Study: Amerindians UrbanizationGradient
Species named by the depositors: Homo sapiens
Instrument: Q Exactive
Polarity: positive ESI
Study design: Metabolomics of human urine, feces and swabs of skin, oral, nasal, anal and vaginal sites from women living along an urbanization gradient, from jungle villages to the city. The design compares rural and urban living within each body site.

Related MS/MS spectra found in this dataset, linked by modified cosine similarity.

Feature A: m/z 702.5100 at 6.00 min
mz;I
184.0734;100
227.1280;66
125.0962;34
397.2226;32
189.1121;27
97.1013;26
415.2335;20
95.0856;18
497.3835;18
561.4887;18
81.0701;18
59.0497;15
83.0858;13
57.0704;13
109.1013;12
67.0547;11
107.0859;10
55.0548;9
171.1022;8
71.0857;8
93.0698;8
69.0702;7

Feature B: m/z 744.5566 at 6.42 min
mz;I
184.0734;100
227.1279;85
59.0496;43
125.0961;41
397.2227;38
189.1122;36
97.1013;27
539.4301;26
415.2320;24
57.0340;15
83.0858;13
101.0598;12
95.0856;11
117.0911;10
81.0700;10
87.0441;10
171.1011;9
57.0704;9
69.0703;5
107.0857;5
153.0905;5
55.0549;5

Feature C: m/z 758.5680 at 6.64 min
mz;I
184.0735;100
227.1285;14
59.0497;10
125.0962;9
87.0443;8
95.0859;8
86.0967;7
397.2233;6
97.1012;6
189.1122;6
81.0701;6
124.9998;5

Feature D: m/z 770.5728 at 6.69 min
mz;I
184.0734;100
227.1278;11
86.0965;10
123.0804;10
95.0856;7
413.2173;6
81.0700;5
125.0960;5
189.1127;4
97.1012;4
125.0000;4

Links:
D vs C: delta m/z 12.0048, +C
C vs B: delta m/z 14.0114, +CH2
B vs A: delta m/z 42.0466, +C3H6

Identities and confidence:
C: Fragment formulas: 227.1285 C12H19O4+, 184.0735 C5H15NO4P+, 59.0497 C3H7O+. Fragments are those of a phosphatidylcholine. Mass fits PC 34:2, C42H80NO8P, as [M+H]+.
D: Fragment formulas: 227.1278 C12H19O4+, 184.0734 C5H15NO4P+, 86.0965 C5H12N+. Composition C43H81NO8P+; not identified further. Class: Glycerophospholipids.
B: Precursor ion composition C41H79NO8P+; no structure assigned.
A: Level 4: C38H73NO8P+.
